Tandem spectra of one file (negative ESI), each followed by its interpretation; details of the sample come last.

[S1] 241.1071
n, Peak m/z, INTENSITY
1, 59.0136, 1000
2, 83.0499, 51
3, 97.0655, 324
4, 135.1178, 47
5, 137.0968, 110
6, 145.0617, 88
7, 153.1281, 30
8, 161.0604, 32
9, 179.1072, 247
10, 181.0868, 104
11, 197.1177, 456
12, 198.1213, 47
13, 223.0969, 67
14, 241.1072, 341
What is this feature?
Ion formula C12H17O5-; adduct and structure open. It comes off at 406 s. Energy setting: 35.
Assigned peaks: m/z 59.0136 C2H3O2- | m/z 83.0499 C5H7O- | m/z 97.0655 C6H9O- | m/z 135.1178 C10H15- | m/z 137.0968 C9H13O- | m/z 179.1072 C11H15O2- | m/z 181.0868 C10H13O3- | m/z 197.1177 C11H17O3- | m/z 223.0969 C12H15O4- | m/z 241.1072 C12H17O5- (precursor)

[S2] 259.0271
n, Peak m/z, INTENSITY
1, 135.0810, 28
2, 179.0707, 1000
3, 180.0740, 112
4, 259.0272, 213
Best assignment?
Likely formula C10H12O6S ([M-H]-, ion C10H11O6S-). It comes off at 417 s. Energy setting: 35.
Assigned peaks: m/z 179.0707 C10H11O3- | m/z 259.0272 C10H11O6S- (precursor)

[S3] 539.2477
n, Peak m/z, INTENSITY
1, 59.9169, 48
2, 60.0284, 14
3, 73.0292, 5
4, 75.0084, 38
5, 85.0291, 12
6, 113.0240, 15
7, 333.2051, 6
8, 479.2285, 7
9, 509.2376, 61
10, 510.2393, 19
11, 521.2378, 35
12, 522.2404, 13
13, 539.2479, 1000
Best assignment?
Ion formula C27H39O11-; adduct and structure open. Likely class: Steroids and steroid derivatives. It comes off at 417 s. Energy setting: 35.
Assigned peaks: m/z 73.0292 C3H5O2- | m/z 75.0084 C2H3O3- | m/z 85.0291 C4H5O2- | m/z 113.0240 C5H5O3- | m/z 333.2051 C20H29O4- | m/z 509.2376 C26H37O10- | m/z 521.2378 C27H37O10- | m/z 539.2479 C27H39O11- (precursor)

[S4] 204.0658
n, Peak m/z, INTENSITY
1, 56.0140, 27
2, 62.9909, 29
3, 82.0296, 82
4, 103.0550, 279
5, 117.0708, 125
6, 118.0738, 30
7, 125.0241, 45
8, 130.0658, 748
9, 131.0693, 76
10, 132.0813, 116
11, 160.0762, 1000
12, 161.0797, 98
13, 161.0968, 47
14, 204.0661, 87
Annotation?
Likely formula C11H11NO3 ([M-H]-, ion C11H10NO3-). It comes off at 404 s. Energy setting: 35.
Ranked candidates for C11H11NO3 [M-H]-: N-Cinnamoylglycine, O=C(O)CNC(=O)C=Cc1ccccc1 (0.48) | something else (0.52)
Assigned peaks: m/z 82.0296 C4H4NO- | m/z 103.0550 C8H7- | m/z 117.0708 C9H9- | m/z 125.0241 C6H5O3- | m/z 130.0658 C9H8N- | m/z 132.0813 C9H10N- | m/z 160.0762 C10H10NO- | m/z 204.0661 C11H10NO3- (precursor)

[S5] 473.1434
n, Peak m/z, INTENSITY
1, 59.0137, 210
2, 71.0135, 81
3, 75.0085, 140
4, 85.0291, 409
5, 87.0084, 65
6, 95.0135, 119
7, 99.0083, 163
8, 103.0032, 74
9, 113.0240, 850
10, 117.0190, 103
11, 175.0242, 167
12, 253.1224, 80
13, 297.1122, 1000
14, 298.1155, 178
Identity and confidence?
Likely formula C24H26O10 ([M-H]-, ion C24H25O10-). It comes off at 414 s. Energy setting: 35.
Ranked candidates for C24H26O10 [M-H]-: Enterolactone 3''-glucuronide, O=C1OCC(Cc2cccc(OC3OC(C(=O)O)C(O)C(O)C3O)c2)C1Cc1cccc(O)c1 (0.41) | Enterolactone 3'-glucuronide, O=C1OCC(Cc2cccc(O)c2)C1Cc1cccc(OC2OC(C(=O)O)C(O)C(O)C2O)c1 (0.17) | something else (0.42)
Assigned peaks: m/z 59.0137 C2H3O2- | m/z 71.0135 C3H3O2- | m/z 75.0085 C2H3O3- | m/z 85.0291 C4H5O2- | m/z 87.0084 C3H3O3- | m/z 95.0135 C5H3O2- | m/z 99.0083 C4H3O3- | m/z 103.0032 C3H3O4- | m/z 113.0240 C5H5O3- | m/z 117.0190 C4H5O4- | m/z 175.0242 C6H7O6- | m/z 253.1224 C17H17O2- | m/z 297.1122 C18H17O4-

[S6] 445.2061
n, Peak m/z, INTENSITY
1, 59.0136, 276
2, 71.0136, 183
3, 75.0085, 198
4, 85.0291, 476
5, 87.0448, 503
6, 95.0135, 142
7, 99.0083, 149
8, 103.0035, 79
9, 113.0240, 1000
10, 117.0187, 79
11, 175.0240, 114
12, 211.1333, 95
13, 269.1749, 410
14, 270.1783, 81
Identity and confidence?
Likely formula C21H34O10 ([M-H]-, ion C21H33O10-). It comes off at 415 s. Energy setting: 35.
Assigned peaks: m/z 59.0136 C2H3O2- | m/z 71.0136 C3H3O2- | m/z 75.0085 C2H3O3- | m/z 85.0291 C4H5O2- | m/z 87.0448 C4H7O2- | m/z 95.0135 C5H3O2- | m/z 99.0083 C4H3O3- | m/z 103.0035 C3H3O4- | m/z 113.0240 C5H5O3- | m/z 117.0187 C4H5O4- | m/z 175.0240 C6H7O6- | m/z 211.1333 C12H19O3- | m/z 269.1749 C15H25O4-

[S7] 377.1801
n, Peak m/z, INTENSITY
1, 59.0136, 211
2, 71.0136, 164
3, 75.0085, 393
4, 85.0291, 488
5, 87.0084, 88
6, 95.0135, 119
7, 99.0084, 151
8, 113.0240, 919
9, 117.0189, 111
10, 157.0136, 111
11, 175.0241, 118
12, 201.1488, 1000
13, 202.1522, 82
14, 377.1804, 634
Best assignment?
Likely formula C17H30O9 ([M-H]-, ion C17H29O9-). Likely class: Fatty Acyls. It comes off at 411 s. Energy setting: 35.
Assigned peaks: m/z 59.0136 C2H3O2- | m/z 71.0136 C3H3O2- | m/z 75.0085 C2H3O3- | m/z 85.0291 C4H5O2- | m/z 87.0084 C3H3O3- | m/z 95.0135 C5H3O2- | m/z 99.0084 C4H3O3- | m/z 113.0240 C5H5O3- | m/z 117.0189 C4H5O4- | m/z 157.0136 C6H5O5- | m/z 175.0241 C6H7O6- | m/z 201.1488 C11H21O3- | m/z 377.1804 C17H29O9- (precursor)

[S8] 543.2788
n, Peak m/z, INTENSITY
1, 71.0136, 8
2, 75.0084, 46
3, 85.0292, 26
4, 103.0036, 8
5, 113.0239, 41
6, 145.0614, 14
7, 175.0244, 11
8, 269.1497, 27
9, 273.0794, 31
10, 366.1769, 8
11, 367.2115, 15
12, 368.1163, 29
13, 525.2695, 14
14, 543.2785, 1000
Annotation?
Likely formula C27H44O11 ([M-H]-, ion C27H43O11-). It comes off at 406 s. Energy setting: 35.
Assigned peaks: m/z 71.0136 C3H3O2- | m/z 75.0084 C2H3O3- | m/z 85.0292 C4H5O2- | m/z 103.0036 C3H3O4- | m/z 113.0239 C5H5O3- | m/z 175.0244 C6H7O6- | m/z 367.2115 C20H31O6- | m/z 525.2695 C27H41O10- | m/z 543.2785 C27H43O11- (precursor)

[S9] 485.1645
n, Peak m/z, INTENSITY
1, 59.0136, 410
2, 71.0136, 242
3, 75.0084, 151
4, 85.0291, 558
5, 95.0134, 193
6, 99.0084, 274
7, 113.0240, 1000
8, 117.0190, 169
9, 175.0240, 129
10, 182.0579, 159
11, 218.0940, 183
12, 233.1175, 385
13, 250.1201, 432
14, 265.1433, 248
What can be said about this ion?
Ion formula C22H29O12-; adduct and structure open. It comes off at 402 s. Energy setting: 35.
Assigned peaks: m/z 59.0136 C2H3O2- | m/z 71.0136 C3H3O2- | m/z 75.0084 C2H3O3- | m/z 85.0291 C4H5O2- | m/z 95.0134 C5H3O2- | m/z 99.0084 C4H3O3- | m/z 113.0240 C5H5O3- | m/z 117.0190 C4H5O4- | m/z 175.0240 C6H7O6- | m/z 182.0579 C9H10O4-• | m/z 218.0940 C13H14O3-• | m/z 233.1175 C14H17O3- | m/z 250.1201 C14H18O4-• | m/z 265.1433 C15H21O4-

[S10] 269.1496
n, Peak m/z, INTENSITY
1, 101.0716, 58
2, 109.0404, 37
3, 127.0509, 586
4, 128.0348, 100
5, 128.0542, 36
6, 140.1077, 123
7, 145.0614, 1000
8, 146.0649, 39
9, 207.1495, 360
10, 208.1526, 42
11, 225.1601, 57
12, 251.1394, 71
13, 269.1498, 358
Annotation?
Ion formula C13H21N2O4-; adduct and structure open. Likely class: Carboxylic acids and derivatives. It comes off at 407 s. Energy setting: 35.
Assigned peaks: m/z 101.0716 C4H9N2O- | m/z 127.0509 C5H7N2O2- | m/z 128.0348 C5H6NO3- | m/z 140.1077 C8H14NO- | m/z 145.0614 C5H9N2O3- | m/z 207.1495 C12H19N2O- | m/z 225.1601 C12H21N2O2- | m/z 251.1394 C13H19N2O3- | m/z 269.1498 C13H21N2O4- (precursor)

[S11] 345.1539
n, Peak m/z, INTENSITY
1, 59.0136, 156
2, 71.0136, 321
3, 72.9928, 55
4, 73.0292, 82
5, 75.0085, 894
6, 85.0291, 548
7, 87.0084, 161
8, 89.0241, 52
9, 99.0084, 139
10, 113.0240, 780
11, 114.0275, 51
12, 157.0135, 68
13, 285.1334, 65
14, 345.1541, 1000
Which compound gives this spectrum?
Ion formula C16H25O8-; adduct and structure open. It comes off at 405 s. Energy setting: 35.
Assigned peaks: m/z 59.0136 C2H3O2- | m/z 71.0136 C3H3O2- | m/z 72.9928 C2HO3- | m/z 73.0292 C3H5O2- | m/z 75.0085 C2H3O3- | m/z 85.0291 C4H5O2- | m/z 87.0084 C3H3O3- | m/z 89.0241 C3H5O3- | m/z 99.0084 C4H3O3- | m/z 113.0240 C5H5O3- | m/z 157.0135 C6H5O5- | m/z 285.1334 C14H21O6- | m/z 345.1541 C16H25O8- (precursor)

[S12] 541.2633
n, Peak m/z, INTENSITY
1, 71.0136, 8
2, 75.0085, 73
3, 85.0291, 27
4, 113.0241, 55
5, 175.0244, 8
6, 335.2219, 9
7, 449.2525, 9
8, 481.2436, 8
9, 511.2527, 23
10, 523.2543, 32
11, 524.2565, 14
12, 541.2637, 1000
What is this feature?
Ion formula C27H41O11-; adduct and structure open. Likely class: Steroids and steroid derivatives. It comes off at 411 s. Energy setting: 35.
Assigned peaks: m/z 71.0136 C3H3O2- | m/z 75.0085 C2H3O3- | m/z 85.0291 C4H5O2- | m/z 113.0241 C5H5O3- | m/z 175.0244 C6H7O6- | m/z 335.2219 C20H31O4- | m/z 449.2525 C25H37O7- | m/z 481.2436 C25H37O9- | m/z 511.2527 C26H39O10- | m/z 523.2543 C27H39O10- | m/z 541.2637 C27H41O11- (precursor)

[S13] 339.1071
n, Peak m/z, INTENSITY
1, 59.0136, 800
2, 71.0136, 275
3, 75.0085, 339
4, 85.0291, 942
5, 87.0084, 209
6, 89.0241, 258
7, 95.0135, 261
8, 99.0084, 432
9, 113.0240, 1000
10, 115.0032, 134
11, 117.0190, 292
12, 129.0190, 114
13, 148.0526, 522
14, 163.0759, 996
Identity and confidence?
Likely formula C16H20O8 ([M-H]-, ion C16H19O8-). Likely class: Organooxygen compounds. It comes off at 415 s. Energy setting: 35.
Assigned peaks: m/z 59.0136 C2H3O2- | m/z 71.0136 C3H3O2- | m/z 75.0085 C2H3O3- | m/z 85.0291 C4H5O2- | m/z 87.0084 C3H3O3- | m/z 89.0241 C3H5O3- | m/z 95.0135 C5H3O2- | m/z 99.0084 C4H3O3- | m/z 113.0240 C5H5O3- | m/z 115.0032 C4H3O4- | m/z 117.0190 C4H5O4- | m/z 129.0190 C5H5O4- | m/z 148.0526 C9H8O2-• | m/z 163.0759 C10H11O2-

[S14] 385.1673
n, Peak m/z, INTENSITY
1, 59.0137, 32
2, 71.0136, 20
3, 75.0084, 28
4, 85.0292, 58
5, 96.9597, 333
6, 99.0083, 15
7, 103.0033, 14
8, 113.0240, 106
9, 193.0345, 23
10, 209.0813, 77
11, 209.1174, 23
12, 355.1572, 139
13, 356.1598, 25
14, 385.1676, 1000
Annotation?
Likely formula C19H30O6S ([M-H]-, ion C19H29O6S-). It comes off at 410 s. Energy setting: 35.
Assigned peaks: m/z 59.0137 C2H3O2- | m/z 71.0136 C3H3O2- | m/z 75.0084 C2H3O3- | m/z 85.0292 C4H5O2- | m/z 96.9597 HO4S- | m/z 99.0083 C4H3O3- | m/z 103.0033 C3H3O4- | m/z 113.0240 C5H5O3- | m/z 209.0813 C11H13O4- | m/z 209.1174 C12H17O3- | m/z 355.1572 C18H27O5S- | m/z 385.1676 C19H29O6S- (precursor)

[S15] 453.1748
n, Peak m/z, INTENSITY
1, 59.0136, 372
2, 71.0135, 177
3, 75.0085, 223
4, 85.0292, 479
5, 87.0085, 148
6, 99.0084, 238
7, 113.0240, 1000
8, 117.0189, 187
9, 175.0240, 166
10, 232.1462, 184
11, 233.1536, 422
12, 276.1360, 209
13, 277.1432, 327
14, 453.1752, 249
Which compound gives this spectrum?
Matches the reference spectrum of alpha-CEHC glucuronide. Formula C22H30O10, ion [M-H]-, structure Cc1c(C)c2c(c(C)c1OC1OC(C(=O)O)C(O)C(O)C1O)CCC(C)(CCC(=O)O)O2. Stereochemistry is not determined. Compound class: Organooxygen compounds. It comes off at 417 s. Energy setting: 35.
Assigned peaks: m/z 59.0136 C2H3O2- | m/z 71.0135 C3H3O2- | m/z 75.0085 C2H3O3- | m/z 85.0292 C4H5O2- | m/z 87.0085 C3H3O3- | m/z 99.0084 C4H3O3- | m/z 113.0240 C5H5O3- | m/z 117.0189 C4H5O4- | m/z 175.0240 C6H7O6- | m/z 232.1462 C15H20O2-• | m/z 233.1536 C15H21O2- | m/z 276.1360 C16H20O4-• | m/z 277.1432 C16H21O4- | m/z 453.1752 C22H29O10- (precursor)

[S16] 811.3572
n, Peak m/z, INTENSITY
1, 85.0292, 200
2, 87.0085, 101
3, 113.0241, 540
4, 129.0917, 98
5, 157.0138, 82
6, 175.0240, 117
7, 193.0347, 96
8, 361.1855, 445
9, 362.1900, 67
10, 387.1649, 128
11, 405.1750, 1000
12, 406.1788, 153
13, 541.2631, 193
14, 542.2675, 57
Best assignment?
Ion formula C36H59O20-; adduct and structure open. It comes off at 406 s. Energy setting: 35.
Assigned peaks: m/z 85.0292 C4H5O2- | m/z 87.0085 C3H3O3- | m/z 113.0241 C5H5O3- | m/z 129.0917 C7H13O2- | m/z 157.0138 C6H5O5- | m/z 175.0240 C6H7O6- | m/z 193.0347 C6H9O7- | m/z 361.1855 C17H29O8- | m/z 387.1649 C18H27O9- | m/z 405.1750 C18H29O10- | m/z 541.2631 C27H41O11-

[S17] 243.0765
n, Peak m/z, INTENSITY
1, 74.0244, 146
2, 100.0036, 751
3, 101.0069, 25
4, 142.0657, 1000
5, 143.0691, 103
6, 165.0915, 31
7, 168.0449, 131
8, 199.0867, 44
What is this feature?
Ion formula C13H11N2O3-; adduct and structure open. It comes off at 402 s. Energy setting: 35.
Assigned peaks: m/z 74.0244 C2H4NO2- | m/z 100.0036 C3H2NO3- | m/z 142.0657 C10H8N- | m/z 168.0449 C11H6NO- | m/z 199.0867 C12H11N2O-

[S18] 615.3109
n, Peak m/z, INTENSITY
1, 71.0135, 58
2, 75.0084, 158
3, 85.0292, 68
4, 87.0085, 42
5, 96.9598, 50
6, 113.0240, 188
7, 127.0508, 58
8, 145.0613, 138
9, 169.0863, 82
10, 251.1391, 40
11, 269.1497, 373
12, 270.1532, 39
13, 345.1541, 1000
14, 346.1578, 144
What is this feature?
Ion formula C29H47N2O12-; adduct and structure open. Likely class: Carboxylic acids and derivatives. It comes off at 408 s. Energy setting: 35.
Assigned peaks: m/z 71.0135 C3H3O2- | m/z 75.0084 C2H3O3- | m/z 85.0292 C4H5O2- | m/z 87.0085 C3H3O3- | m/z 113.0240 C5H5O3- | m/z 127.0508 C5H7N2O2- | m/z 145.0613 C5H9N2O3- | m/z 169.0863 C9H13O3- | m/z 251.1391 C13H19N2O3- | m/z 269.1497 C13H21N2O4- | m/z 345.1541 C16H25O8-

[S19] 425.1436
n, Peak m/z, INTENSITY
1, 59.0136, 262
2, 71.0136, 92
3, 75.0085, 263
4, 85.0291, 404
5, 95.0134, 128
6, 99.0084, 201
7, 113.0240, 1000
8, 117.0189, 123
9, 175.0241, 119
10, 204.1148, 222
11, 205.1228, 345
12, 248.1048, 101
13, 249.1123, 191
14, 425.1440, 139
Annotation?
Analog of alpha-CEHC glucuronide (Cc1c(C)c2c(c(C)c1OC1OC(C(=O)O)C(O)C(O)C1O)CCC(C)(CCC(=O)O)O2); mass difference -28.0313, -C2H4. Formula C20H26O10, [M-H]-. The link is tentative. It comes off at 402 s. Energy setting: 35.
Assigned peaks: m/z 59.0136 C2H3O2- | m/z 71.0136 C3H3O2- | m/z 75.0085 C2H3O3- | m/z 85.0291 C4H5O2- | m/z 95.0134 C5H3O2- | m/z 99.0084 C4H3O3- | m/z 113.0240 C5H5O3- | m/z 117.0189 C4H5O4- | m/z 175.0241 C6H7O6- | m/z 204.1148 C13H16O2-• | m/z 205.1228 C13H17O2- | m/z 248.1048 C14H16O4-• | m/z 249.1123 C14H17O4- | m/z 425.1440 C20H25O10- (precursor)

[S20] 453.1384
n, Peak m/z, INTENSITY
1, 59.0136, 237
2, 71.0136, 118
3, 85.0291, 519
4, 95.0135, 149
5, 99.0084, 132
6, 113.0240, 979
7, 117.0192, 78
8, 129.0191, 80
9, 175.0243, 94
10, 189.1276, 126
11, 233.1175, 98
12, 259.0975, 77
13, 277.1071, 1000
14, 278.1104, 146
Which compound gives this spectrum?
Likely formula C21H26O11 ([M-H]-, ion C21H25O11-). It comes off at 407 s. Energy setting: 35.
Assigned peaks: m/z 59.0136 C2H3O2- | m/z 71.0136 C3H3O2- | m/z 85.0291 C4H5O2- | m/z 95.0135 C5H3O2- | m/z 99.0084 C4H3O3- | m/z 113.0240 C5H5O3- | m/z 117.0192 C4H5O4- | m/z 129.0191 C5H5O4- | m/z 175.0243 C6H7O6- | m/z 189.1276 C13H17O- | m/z 233.1175 C14H17O3- | m/z 259.0975 C15H15O4- | m/z 277.1071 C15H17O5-

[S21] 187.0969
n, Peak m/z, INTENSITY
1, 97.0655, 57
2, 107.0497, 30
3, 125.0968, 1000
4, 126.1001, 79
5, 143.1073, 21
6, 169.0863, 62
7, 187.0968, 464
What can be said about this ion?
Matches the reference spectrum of Azelaic acid. Formula C9H16O4, ion [M-H]-, structure O=C(O)CCCCCCCC(=O)O. Lipid shorthand: FA 9:1;O2. Belongs to Fatty Acyls. It comes off at 407 s. Energy setting: 35.
Assigned peaks: m/z 97.0655 C6H9O- | m/z 125.0968 C8H13O- | m/z 143.1073 C8H15O2- | m/z 169.0863 C9H13O3- | m/z 187.0968 C9H15O4- (precursor)

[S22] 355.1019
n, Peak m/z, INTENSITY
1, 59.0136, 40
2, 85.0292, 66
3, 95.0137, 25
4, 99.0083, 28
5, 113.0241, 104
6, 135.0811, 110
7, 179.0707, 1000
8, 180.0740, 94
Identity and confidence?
Level 3: related to the [M-H]- ion of 4-Methylumbelliferyl glucuronide, Cc1cc(=O)oc2cc(OC3OC(C(=O)O)C(O)C(O)C3O)ccc12, with +H4 (+4.0313 Da). That gives C16H20O9 ([M-H]-). Reads as four more hydrogens. The formula is firmer than the structure. It comes off at 411 s. Energy setting: 35.
Assigned peaks: m/z 59.0136 C2H3O2- | m/z 85.0292 C4H5O2- | m/z 95.0137 C5H3O2- | m/z 99.0083 C4H3O3- | m/z 113.0241 C5H5O3- | m/z 135.0811 C9H11O- | m/z 179.0707 C10H11O3-

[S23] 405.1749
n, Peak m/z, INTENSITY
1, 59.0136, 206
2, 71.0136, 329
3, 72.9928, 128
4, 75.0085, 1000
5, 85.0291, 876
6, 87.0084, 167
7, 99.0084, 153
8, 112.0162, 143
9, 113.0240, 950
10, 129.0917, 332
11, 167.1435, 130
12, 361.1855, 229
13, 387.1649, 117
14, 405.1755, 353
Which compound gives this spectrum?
Ion formula C18H29O10-; adduct and structure open. It comes off at 404 s. Energy setting: 35.
Assigned peaks: m/z 59.0136 C2H3O2- | m/z 71.0136 C3H3O2- | m/z 72.9928 C2HO3- | m/z 75.0085 C2H3O3- | m/z 85.0291 C4H5O2- | m/z 87.0084 C3H3O3- | m/z 99.0084 C4H3O3- | m/z 112.0162 C5H4O3-• | m/z 113.0240 C5H5O3- | m/z 129.0917 C7H13O2- | m/z 167.1435 C11H19O- | m/z 361.1855 C17H29O8- | m/z 387.1649 C18H27O9- | m/z 405.1755 C18H29O10- (precursor)

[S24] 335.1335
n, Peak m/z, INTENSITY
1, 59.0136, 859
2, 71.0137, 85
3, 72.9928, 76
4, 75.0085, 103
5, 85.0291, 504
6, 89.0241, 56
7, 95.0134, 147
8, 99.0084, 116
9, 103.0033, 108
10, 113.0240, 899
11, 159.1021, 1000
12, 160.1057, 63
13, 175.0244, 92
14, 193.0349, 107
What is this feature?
Likely formula C14H24O9 ([M-H]-, ion C14H23O9-). It comes off at 401 s. Energy setting: 35.
Assigned peaks: m/z 59.0136 C2H3O2- | m/z 71.0137 C3H3O2- | m/z 72.9928 C2HO3- | m/z 75.0085 C2H3O3- | m/z 85.0291 C4H5O2- | m/z 89.0241 C3H5O3- | m/z 95.0134 C5H3O2- | m/z 99.0084 C4H3O3- | m/z 103.0033 C3H3O4- | m/z 113.0240 C5H5O3- | m/z 159.1021 C8H15O3- | m/z 175.0244 C6H7O6- | m/z 193.0349 C6H9O7-

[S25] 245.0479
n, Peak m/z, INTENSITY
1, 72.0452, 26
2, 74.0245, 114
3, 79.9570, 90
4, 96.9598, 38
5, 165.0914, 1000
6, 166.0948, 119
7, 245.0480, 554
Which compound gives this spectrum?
Likely formula C10H14O5S ([M-H]-, ion C10H13O5S-). Likely class: Organic sulfuric acids and derivatives. It comes off at 402 s. Energy setting: 35.
Assigned peaks: m/z 165.0914 C10H13O2- | m/z 245.0480 C10H13O5S- (precursor)

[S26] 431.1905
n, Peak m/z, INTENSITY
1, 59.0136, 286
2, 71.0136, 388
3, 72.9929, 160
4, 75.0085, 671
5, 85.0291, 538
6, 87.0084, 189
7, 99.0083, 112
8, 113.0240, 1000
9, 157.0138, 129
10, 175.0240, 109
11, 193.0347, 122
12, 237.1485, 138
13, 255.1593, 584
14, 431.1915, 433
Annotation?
Likely formula C20H32O10 ([M-H]-, ion C20H31O10-). It comes off at 414 s. Energy setting: 35.
Assigned peaks: m/z 59.0136 C2H3O2- | m/z 71.0136 C3H3O2- | m/z 72.9929 C2HO3- | m/z 75.0085 C2H3O3- | m/z 85.0291 C4H5O2- | m/z 87.0084 C3H3O3- | m/z 99.0083 C4H3O3- | m/z 113.0240 C5H5O3- | m/z 157.0138 C6H5O5- | m/z 175.0240 C6H7O6- | m/z 193.0347 C6H9O7- | m/z 237.1485 C14H21O3- | m/z 255.1593 C14H23O4- | m/z 431.1915 C20H31O10- (precursor)

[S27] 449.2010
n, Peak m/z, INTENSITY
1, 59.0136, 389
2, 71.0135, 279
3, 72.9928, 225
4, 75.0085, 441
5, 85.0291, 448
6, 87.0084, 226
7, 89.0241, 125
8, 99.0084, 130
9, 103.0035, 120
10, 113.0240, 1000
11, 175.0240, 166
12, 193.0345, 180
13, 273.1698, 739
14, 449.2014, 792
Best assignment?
Likely formula C20H34O11 ([M-H]-, ion C20H33O11-). It comes off at 401 s. Energy setting: 35.
Assigned peaks: m/z 59.0136 C2H3O2- | m/z 71.0135 C3H3O2- | m/z 72.9928 C2HO3- | m/z 75.0085 C2H3O3- | m/z 85.0291 C4H5O2- | m/z 87.0084 C3H3O3- | m/z 89.0241 C3H5O3- | m/z 99.0084 C4H3O3- | m/z 103.0035 C3H3O4- | m/z 113.0240 C5H5O3- | m/z 175.0240 C6H7O6- | m/z 193.0345 C6H9O7- | m/z 273.1698 C14H25O5- | m/z 449.2014 C20H33O11- (precursor)

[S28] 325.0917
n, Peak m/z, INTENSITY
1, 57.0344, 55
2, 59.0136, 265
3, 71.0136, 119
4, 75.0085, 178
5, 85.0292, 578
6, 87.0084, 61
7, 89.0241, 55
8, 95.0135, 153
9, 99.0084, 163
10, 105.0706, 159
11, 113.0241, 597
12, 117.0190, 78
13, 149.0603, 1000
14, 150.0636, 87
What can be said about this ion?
Likely formula C15H18O8 ([M-H]-, ion C15H17O8-). Likely class: Organooxygen compounds. It comes off at 414 s. Energy setting: 35.
Assigned peaks: m/z 57.0344 C3H5O- | m/z 59.0136 C2H3O2- | m/z 71.0136 C3H3O2- | m/z 75.0085 C2H3O3- | m/z 85.0292 C4H5O2- | m/z 87.0084 C3H3O3- | m/z 89.0241 C3H5O3- | m/z 95.0135 C5H3O2- | m/z 99.0084 C4H3O3- | m/z 105.0706 C8H9- | m/z 113.0241 C5H5O3- | m/z 117.0190 C4H5O4- | m/z 149.0603 C9H9O2-

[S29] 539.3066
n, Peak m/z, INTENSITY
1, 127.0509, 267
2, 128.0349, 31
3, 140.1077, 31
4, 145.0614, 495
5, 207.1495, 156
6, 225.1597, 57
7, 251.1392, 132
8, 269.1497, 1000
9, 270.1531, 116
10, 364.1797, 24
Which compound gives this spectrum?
Ion formula C26H43N4O8-; adduct and structure open. Likely class: Carboxylic acids and derivatives. It comes off at 407 s. Energy setting: 35.
Assigned peaks: m/z 127.0509 C5H7N2O2- | m/z 145.0614 C5H9N2O3- | m/z 207.1495 C12H19N2O- | m/z 225.1597 C12H21N2O2- | m/z 251.1392 C13H19N2O3- | m/z 269.1497 C13H21N2O4-

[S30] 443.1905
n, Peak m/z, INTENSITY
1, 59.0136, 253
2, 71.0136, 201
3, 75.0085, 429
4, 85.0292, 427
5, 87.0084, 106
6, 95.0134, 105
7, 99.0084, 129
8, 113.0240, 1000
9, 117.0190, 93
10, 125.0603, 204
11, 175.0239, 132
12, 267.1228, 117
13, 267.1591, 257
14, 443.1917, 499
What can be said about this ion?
Likely formula C21H32O10 ([M-H]-, ion C21H31O10-). It comes off at 401 s. Energy setting: 35.
Assigned peaks: m/z 59.0136 C2H3O2- | m/z 71.0136 C3H3O2- | m/z 75.0085 C2H3O3- | m/z 85.0292 C4H5O2- | m/z 87.0084 C3H3O3- | m/z 95.0134 C5H3O2- | m/z 99.0084 C4H3O3- | m/z 113.0240 C5H5O3- | m/z 117.0190 C4H5O4- | m/z 125.0603 C7H9O2- | m/z 175.0239 C6H7O6- | m/z 267.1228 C14H19O5- | m/z 267.1591 C15H23O4- | m/z 443.1917 C21H31O10- (precursor)

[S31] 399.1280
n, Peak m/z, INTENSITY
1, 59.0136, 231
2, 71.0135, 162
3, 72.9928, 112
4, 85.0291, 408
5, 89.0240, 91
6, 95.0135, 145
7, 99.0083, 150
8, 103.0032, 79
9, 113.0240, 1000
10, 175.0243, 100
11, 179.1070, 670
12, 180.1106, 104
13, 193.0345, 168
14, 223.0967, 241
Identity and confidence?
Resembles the [M-H]- spectrum of alpha-CEHC glucuronide (Cc1c(C)c2c(c(C)c1OC1OC(C(=O)O)C(O)C(O)C1O)CCC(C)(CCC(=O)O)O2, m/z 453.1766); the precursor differs by -C4H6. So [M-H]- of C18H24O10. Treat the relationship as a lead only. It comes off at 405 s. Energy setting: 35.
Assigned peaks: m/z 59.0136 C2H3O2- | m/z 71.0135 C3H3O2- | m/z 72.9928 C2HO3- | m/z 85.0291 C4H5O2- | m/z 95.0135 C5H3O2- | m/z 99.0083 C4H3O3- | m/z 103.0032 C3H3O4- | m/z 113.0240 C5H5O3- | m/z 175.0243 C6H7O6- | m/z 179.1070 C11H15O2- | m/z 223.0967 C12H15O4-

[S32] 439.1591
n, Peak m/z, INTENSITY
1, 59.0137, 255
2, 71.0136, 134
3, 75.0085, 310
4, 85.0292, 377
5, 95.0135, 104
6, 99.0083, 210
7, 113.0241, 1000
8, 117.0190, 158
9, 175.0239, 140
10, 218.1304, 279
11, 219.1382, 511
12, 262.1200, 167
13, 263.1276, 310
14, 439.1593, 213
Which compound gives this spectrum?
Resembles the [M-H]- spectrum of alpha-CEHC glucuronide (Cc1c(C)c2c(c(C)c1OC1OC(C(=O)O)C(O)C(O)C1O)CCC(C)(CCC(=O)O)O2, m/z 453.1766); the precursor differs by -CH2. So [M-H]- of C21H28O10. Most simply one CH2 fewer (demethylated form or lower homolog), position undetermined. The formula is firmer than the structure. It comes off at 411 s. Energy setting: 35.
Assigned peaks: m/z 59.0137 C2H3O2- | m/z 71.0136 C3H3O2- | m/z 75.0085 C2H3O3- | m/z 85.0292 C4H5O2- | m/z 95.0135 C5H3O2- | m/z 99.0083 C4H3O3- | m/z 113.0241 C5H5O3- | m/z 117.0190 C4H5O4- | m/z 175.0239 C6H7O6- | m/z 218.1304 C14H18O2-• | m/z 219.1382 C14H19O2- | m/z 262.1200 C15H18O4-• | m/z 263.1276 C15H19O4- | m/z 439.1593 C21H27O10- (precursor)

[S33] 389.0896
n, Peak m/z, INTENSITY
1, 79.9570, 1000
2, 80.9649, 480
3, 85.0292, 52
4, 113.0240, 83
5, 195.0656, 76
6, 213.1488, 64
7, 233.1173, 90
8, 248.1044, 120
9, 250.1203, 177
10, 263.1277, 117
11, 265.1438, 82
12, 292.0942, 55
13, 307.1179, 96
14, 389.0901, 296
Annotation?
Likely formula C16H22O9S ([M-H]-, ion C16H21O9S-). It comes off at 416 s. Energy setting: 35.
Assigned peaks: m/z 80.9649 HO3S- | m/z 85.0292 C4H5O2- | m/z 113.0240 C5H5O3- | m/z 195.0656 C10H11O4- | m/z 233.1173 C14H17O3- | m/z 248.1044 C14H16O4-• | m/z 250.1203 C14H18O4-• | m/z 263.1277 C15H19O4- | m/z 265.1438 C15H21O4- | m/z 307.1179 C16H19O6- | m/z 389.0901 C16H21O9S- (precursor)

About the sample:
Mass spectrometer: Thermo Orbitrap Exploris 480
Run type: pooled QC
This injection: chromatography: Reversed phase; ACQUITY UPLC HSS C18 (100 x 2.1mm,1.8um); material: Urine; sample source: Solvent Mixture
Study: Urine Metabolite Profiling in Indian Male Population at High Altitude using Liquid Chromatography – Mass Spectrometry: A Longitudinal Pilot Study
